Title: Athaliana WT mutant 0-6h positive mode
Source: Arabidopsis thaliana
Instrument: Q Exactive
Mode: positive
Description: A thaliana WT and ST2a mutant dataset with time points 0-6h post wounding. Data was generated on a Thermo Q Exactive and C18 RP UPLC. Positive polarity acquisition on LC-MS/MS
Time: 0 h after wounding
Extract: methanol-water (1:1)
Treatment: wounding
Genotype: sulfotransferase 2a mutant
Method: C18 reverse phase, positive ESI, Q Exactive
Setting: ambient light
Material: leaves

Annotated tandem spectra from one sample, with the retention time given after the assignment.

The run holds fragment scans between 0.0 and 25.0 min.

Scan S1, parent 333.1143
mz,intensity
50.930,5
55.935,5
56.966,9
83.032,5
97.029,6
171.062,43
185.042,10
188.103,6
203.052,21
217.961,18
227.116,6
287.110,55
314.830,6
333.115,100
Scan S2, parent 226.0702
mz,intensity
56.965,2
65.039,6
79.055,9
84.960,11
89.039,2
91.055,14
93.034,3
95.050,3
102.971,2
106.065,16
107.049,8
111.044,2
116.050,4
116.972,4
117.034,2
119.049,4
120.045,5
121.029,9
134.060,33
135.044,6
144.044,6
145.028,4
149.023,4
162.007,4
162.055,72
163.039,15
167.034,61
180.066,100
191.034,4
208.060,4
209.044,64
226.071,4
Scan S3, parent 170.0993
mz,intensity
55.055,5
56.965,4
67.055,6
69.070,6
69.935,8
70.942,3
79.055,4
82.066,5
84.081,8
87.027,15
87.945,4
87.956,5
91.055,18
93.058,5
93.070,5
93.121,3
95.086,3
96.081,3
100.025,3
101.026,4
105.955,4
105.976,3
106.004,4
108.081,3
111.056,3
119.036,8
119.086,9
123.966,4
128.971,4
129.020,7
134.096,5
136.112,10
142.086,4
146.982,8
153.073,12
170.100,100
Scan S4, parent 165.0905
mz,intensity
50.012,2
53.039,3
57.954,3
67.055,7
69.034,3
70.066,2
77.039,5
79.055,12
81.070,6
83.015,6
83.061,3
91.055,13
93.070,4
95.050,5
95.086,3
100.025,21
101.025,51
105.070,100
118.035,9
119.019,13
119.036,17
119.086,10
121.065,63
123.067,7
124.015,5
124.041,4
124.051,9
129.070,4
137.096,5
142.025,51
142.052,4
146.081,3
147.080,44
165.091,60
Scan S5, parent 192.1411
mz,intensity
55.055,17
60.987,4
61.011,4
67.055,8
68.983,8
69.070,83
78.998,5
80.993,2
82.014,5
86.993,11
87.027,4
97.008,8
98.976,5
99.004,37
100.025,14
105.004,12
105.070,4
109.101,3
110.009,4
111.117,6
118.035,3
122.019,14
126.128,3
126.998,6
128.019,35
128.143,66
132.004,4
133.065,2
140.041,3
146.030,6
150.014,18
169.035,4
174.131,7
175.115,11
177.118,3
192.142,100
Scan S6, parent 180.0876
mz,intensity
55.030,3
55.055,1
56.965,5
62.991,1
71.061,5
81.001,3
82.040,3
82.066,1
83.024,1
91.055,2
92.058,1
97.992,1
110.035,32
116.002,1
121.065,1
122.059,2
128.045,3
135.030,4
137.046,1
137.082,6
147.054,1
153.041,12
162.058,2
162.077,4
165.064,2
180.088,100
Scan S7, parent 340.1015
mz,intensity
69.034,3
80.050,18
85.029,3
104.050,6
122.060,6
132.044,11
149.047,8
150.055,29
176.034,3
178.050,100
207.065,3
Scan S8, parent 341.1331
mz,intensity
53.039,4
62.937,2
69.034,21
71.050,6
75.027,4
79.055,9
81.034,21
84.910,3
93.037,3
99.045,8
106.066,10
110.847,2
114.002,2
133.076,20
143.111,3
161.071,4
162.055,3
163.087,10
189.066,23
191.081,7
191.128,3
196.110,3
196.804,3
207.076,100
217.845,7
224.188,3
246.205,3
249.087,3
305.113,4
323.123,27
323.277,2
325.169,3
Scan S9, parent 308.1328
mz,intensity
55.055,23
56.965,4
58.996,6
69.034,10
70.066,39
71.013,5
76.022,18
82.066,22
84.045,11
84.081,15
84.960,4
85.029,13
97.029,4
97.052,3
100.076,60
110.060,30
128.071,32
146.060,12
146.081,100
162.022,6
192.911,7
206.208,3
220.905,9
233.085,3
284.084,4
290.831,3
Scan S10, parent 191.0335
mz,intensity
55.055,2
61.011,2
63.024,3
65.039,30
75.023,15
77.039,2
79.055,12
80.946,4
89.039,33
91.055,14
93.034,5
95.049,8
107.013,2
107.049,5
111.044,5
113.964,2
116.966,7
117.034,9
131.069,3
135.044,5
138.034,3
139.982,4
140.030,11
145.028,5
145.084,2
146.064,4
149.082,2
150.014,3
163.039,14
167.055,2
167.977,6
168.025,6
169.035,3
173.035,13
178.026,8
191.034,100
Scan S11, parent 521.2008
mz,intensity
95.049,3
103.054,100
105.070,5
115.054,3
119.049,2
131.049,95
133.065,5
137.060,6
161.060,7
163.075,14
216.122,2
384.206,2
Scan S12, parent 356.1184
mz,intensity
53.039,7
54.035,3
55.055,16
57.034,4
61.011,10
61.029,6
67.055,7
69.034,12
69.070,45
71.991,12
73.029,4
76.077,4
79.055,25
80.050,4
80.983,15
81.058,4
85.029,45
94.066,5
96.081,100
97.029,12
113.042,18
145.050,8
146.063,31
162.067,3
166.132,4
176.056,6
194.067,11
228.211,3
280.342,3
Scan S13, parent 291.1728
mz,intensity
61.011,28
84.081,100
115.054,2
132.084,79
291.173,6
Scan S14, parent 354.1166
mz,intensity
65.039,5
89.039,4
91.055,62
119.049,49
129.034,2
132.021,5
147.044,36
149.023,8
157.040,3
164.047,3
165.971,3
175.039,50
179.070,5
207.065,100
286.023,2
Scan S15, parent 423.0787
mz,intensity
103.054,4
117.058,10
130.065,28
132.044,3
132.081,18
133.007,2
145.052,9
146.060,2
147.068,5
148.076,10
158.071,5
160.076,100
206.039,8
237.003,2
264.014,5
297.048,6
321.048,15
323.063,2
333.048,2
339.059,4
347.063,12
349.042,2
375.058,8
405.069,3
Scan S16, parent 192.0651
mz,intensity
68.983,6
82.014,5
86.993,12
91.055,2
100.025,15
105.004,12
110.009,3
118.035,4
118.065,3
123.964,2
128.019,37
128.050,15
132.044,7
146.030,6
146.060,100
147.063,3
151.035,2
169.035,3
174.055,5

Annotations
S1 (333.1143): Ion C12H22NaO9+, likely [M+Na]+ of C12H22O9; structure open. Confidence 0.94. tR 4.6 min.
Peaks:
- 97.029 C5H5O2+
- 171.062 C6H12NaO4+ (loss of C6H10O5)
- 185.042 C6H10NaO5+ (loss of C6H12O4)
- 203.052 C6H12NaO6+ (loss of C6H10O3)
- 287.110 C11H20NaO7+ (loss of CH2O2)
- 333.115 C12H22NaO9+ precursor
S2 (226.0702): Ion C10H12NO5+, likely [M+H]+ of C10H11NO5; structure open. Confidence 1.00. tR 4.5 min.
Peaks:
- 65.039 C5H5+ (loss of C5H7NO5)
- 79.055 C6H7+ (loss of C4H5NO5)
- 91.055 C7H7+ (loss of C3H5NO5)
- 106.065 C7H8N+ (loss of C3H4O5)
- 107.049 C7H7O+ (loss of C3H5NO4)
- 119.049 C8H7O+ (loss of C2H5NO4)
- 120.045 C7H6NO+ (loss of C3H6O4)
- 121.029 C7H5O2+ (loss of C3H7NO3)
- 134.060 C8H8NO+ (loss of C2H4O4)
- 135.044 C8H7O2+ (loss of C2H5NO3)
- 144.044 C9H6NO+ (loss of CH6O4)
- 145.028 C9H5O2+ (loss of CH7NO3)
- 162.055 C9H8NO2+ (loss of CH2O2 + H2O)
- 163.039 C9H7O3+ (loss of CH5NO2)
- 167.034 C8H7O4+ (loss of C2H5NO)
- 180.066 C9H10NO3+ (loss of CH2O2)
- 191.034 C10H7O4+ (loss of H2O + NH3)
- 208.060 C10H10NO4+ (loss of H2O)
- 209.044 C10H9O5+ (loss of NH3)
- 226.071 C10H12NO5+ precursor
Chance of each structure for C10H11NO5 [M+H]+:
- 3-carboxytyrosine, NC(Cc1ccc(O)c(C(=O)O)c1)C(=O)O (0.50)
- none of these (0.50)
S3 (170.0993): Ion formula C9H16NS+; adduct and structure open. Possibly formed in the source. Confidence 1.00. tR 5.9 min.
Peaks:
- 55.055 C4H7+ (loss of C5H9NS)
- 67.055 C5H7+ (loss of C4H9NS)
- 69.070 C5H9+ (loss of C4H7NS)
- 79.055 C6H7+ (loss of C3H9NS)
- 82.066 C5H8N+ (loss of C4H8S)
- 84.081 C5H10N+ (loss of C4H6S)
- 87.027 C4H7S+ (loss of C5H9N)
- 91.055 C7H7+ (loss of C2H9NS)
- 93.070 C7H9+ (loss of C2H7NS)
- 95.086 C7H11+ (loss of C2H5NS)
- 96.081 C6H10N+ (loss of C3H6S)
- 108.081 C7H10N+ (loss of C2H6S)
- 119.086 C9H11+ (loss of H5NS)
- 134.096 C9H12N+ (loss of H4S)
- 136.112 C9H14N+ (loss of H2S)
- 153.073 C9H13S+ (loss of NH3)
- 170.100 C9H16NS+ precursor
S4 (165.0905): Ion formula C10H13O2+; adduct and structure open. Possibly formed in the source. tR 6.6 min.
Peaks:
- 67.055 C5H7+ (loss of C5H6O2)
- 77.039 C6H5+ (loss of C4H8O2)
- 79.055 C6H7+ (loss of C4H6O2)
- 81.070 C6H9+ (loss of C4H4O2)
- 91.055 C7H7+ (loss of C3H6O2)
- 95.050 C6H7O+ (loss of C4H6O)
- 105.070 C8H9+ (loss of C2H4O2)
- 119.086 C9H11+ (loss of CH2O2)
- 121.065 C8H9O+ (loss of C2H4O)
- 129.070 C10H9+ (loss of 2 H2O)
- 137.096 C9H13O+ (loss of CO)
- 147.080 C10H11O+ (loss of H2O)
- 165.091 C10H13O2+ precursor
S5 (192.1411): Ion C9H22NOS+, likely [M+H]+ of C9H21NOS; structure open. Confidence 0.92. tR 4.8 min.
Peaks:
- 55.055 C4H7+ (loss of C5H15NOS)
- 61.011 C2H5S+ (loss of C7H17NO)
- 67.055 C5H7+ (loss of C4H15NOS)
- 69.070 C5H9+ (loss of C4H13NOS)
- 87.027 C4H7S+ (loss of C5H15NO)
- 111.117 C8H15+ (loss of CH7NOS)
- 126.128 C8H16N+ (loss of CH6OS)
- 128.143 C8H18N+ (loss of CH4OS)
- 174.131 C9H20NS+ (loss of H2O)
- 175.115 C9H19OS+ (loss of NH3)
- 192.142 C9H22NOS+ precursor
Chance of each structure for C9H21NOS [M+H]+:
- 8-aminooctyl-methyl-oxidosulfanium, C[S+]([O-])CCCCCCCCN (0.56)
- none of these (0.44)
S6 (180.0876): Ion C7H10N5O+, likely [M+H]+ of C7H9N5O; structure open. Confidence 1.00. tR 4.2 min.
Peaks:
- 55.030 C2H3N2+ (loss of C5H7N3O)
- 71.061 C3H7N2+ (loss of C4H3N3O)
- 82.040 C3H4N3+ (loss of C4H6N2O)
- 110.035 C4H4N3O+ (loss of C3H6N2)
- 135.030 C5H3N4O+ (loss of C2H7N)
- 137.082 C6H9N4+ (loss of HNCO)
- 162.077 C7H8N5+ (loss of H2O)
- 180.088 C7H10N5O+ precursor
Chance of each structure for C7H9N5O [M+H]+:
- CN(C)c1nc2nc[nH]c2c(=O)[nH]1 (0.51)
- none of these (0.49)
S7 (340.1015): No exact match. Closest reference: Esculin, O=c1ccc2cc(OC3OC(CO)C(O)C(O)C3O)c(O)cc2o1 ([M+H]+ 341.0867), shifted by -0.9840 (+HN -O). Likely C15H17NO8, observed as [M+H]+. The link is tentative. tR 6.3 min.
Peaks:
- 69.034 C4H5O+
- 85.029 C4H5O2+
- 104.050 C7H6N+
- 122.060 C7H8NO+
- 132.044 C8H6NO+
- 150.055 C8H8NO2+ (loss of C7H10O6)
- 178.050 C9H8NO3+ (loss of C6H10O5)
S8 (341.1331): Ion C15H21N2O7+, likely [M+H]+ of C15H20N2O7; structure open. tR 4.9 min.
Peaks:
- 53.039 C4H5+
- 69.034 C4H5O+
- 71.050 C4H7O+
- 79.055 C6H7+
- 81.034 C5H5O+
- 99.045 C5H7O2+
- 106.066 C7H8N+
- 133.076 C8H9N2+
- 161.071 C9H9N2O+ (loss of C6H12O6)
- 163.087 C9H11N2O+ (loss of C6H10O6)
- 189.066 C10H9N2O2+ (loss of C5H12O5)
- 191.081 C10H11N2O2+ (loss of C5H10O5)
- 207.076 C10H11N2O3+ (loss of C5H10O4)
S9 (308.1328): Ion C12H22NO8+, likely [M+H]+ of C12H21NO8; structure open. tR 4.9 min.
Peaks:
- 55.055 C4H7+
- 69.034 C4H5O+
- 70.066 C4H8N+
- 71.013 C3H3O2+
- 82.066 C5H8N+
- 84.045 C4H6NO+
- 84.081 C5H10N+
- 85.029 C4H5O2+
- 97.029 C5H5O2+
- 100.076 C5H10NO+
- 110.060 C6H8NO+ (loss of C6H14O7)
- 128.071 C6H10NO2+ (loss of C6H12O6)
- 146.060 C9H8NO+ (loss of C3H14O7)
- 146.081 C6H12NO3+ (loss of C6H10O5)
S10 (191.0335): Ion formula C10H7O4+; adduct and structure open. Confidence 1.00. tR 5.5 min.
Peaks:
- 63.024 C5H3+ (loss of C5H4O4)
- 77.039 C6H5+ (loss of C4H2O4)
- 89.039 C7H5+ (loss of C3H2O4)
- 91.055 C7H7+ (loss of C3O4)
- 93.034 C6H5O+ (loss of C4H2O3)
- 107.049 C7H7O+ (loss of C3O3)
- 117.034 C8H5O+ (loss of C2H2O3)
- 135.044 C8H7O2+ (loss of C2O2)
- 145.028 C9H5O2+ (loss of CH2O2)
- 163.039 C9H7O3+ (loss of CO)
- 178.026 C9H6O4+•
- 191.034 C10H7O4+ precursor
S11 (521.2008): Ion formula C26H33O11+; adduct and structure open. Confidence 1.00. tR 6.0 min.
Peaks:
- 103.054 C8H7+
- 105.070 C8H9+
- 131.049 C9H7O+
- 133.065 C9H9O+
- 137.060 C8H9O2+
- 161.060 C10H9O2+
- 163.075 C10H11O2+
S12 (356.1184): Ion C13H26NO6S2+, likely [M+H]+ of C13H25NO6S2; structure open. tR 6.5 min.
Peaks:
- 53.039 C4H5+
- 55.055 C4H7+
- 57.034 C3H5O+
- 61.011 C2H5S+
- 61.029 C2H5O2+
- 67.055 C5H7+
- 69.034 C4H5O+
- 69.070 C5H9+
- 71.991 C2H2NS+
- 79.055 C6H7+
- 80.050 C5H6N+
- 80.983 CH5S2+
- 85.029 C4H5O2+
- 94.066 C6H8N+
- 96.081 C6H10N+
- 97.029 C5H5O2+
- 113.042 C6H9S+
- 145.050 C6H9O4+
- 146.063 C6H12NOS+
Chance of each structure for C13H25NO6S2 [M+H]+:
- 5-Methylthiopentyldesulfoglucosinolate, CSCCCCCC(=NO)SC1OC(CO)C(O)C(O)C1O (0.55)
- C[S+]([O-])CCCCCC(=N)SC1OC(CO)C(O)C(O)C1O (0.04)
- none of these (0.41)
S13 (291.1728): Ion C13H27N2O3S+, likely [M+H]+ of C13H26N2O3S; structure open. Class: Carboxylic acids and derivatives. Confidence 0.98. tR 6.0 min.
Peaks:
- 61.011 C2H5S+
- 84.081 C5H10N+
- 132.084 C6H14NS+ (loss of C7H13NO3)
- 291.173 C13H27N2O3S+ precursor
S14 (354.1166): Ion formula C16H20NO8+; adduct and structure open. Confidence 1.00. tR 6.6 min.
Peaks:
- 65.039 C5H5+
- 91.055 C7H7+
- 119.049 C8H7O+
- 147.044 C9H7O2+
- 149.023 C8H5O3+
- 175.039 C10H7O3+ (loss of C6H13NO5)
- 179.070 C10H11O3+ (loss of C6H9NO5)
- 207.065 C11H11O4+ (loss of C5H9NO4)
S15 (423.0787): Precursor ion composition C15H13F2N8O3S+; no structure assigned. tR 6.6 min.
Peaks:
- 103.054 C8H7+
- 130.065 C9H8N+
- 132.081 C9H10N+
- 148.076 C9H10NO+
- 158.071 C9H8N3+
- 160.076 C10H10NO+
- 321.048 C11H7F2N8S+ (loss of C4H6O3)
- 347.063 C13H9F2N8S+ (loss of C2H4O3)
- 375.058 C14H9F2N8OS+ (loss of CH4O2)
S16 (192.0651): Ion C10H10NO3+, likely [M+H]+ of C10H9NO3; structure open. tR 6.0 min.
Peaks:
- 128.050 C9H6N+ (loss of CH2O2 + H2O)
- 132.044 C8H6NO+ (loss of C2H4O2)
- 146.060 C9H8NO+ (loss of CH2O2)
- 174.055 C10H8NO2+ (loss of H2O)
Chance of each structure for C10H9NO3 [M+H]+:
- (2-oxo-2,3-dihydro-1H-indol-3-yl)acetic acid, O=C(O)CC1C(O)=Nc2ccccc21 (0.21)
- 5-hydroxyindole-3-acetic acid, O=C(O)Cc1c[nH]c2ccc(O)cc12 (0.08)
- 3-hydroxy-3-methyl-1H-quinoline-2,4-dione, CC1(O)C(=O)Nc2ccccc2C1=O (0.03)
- none of these (0.68)
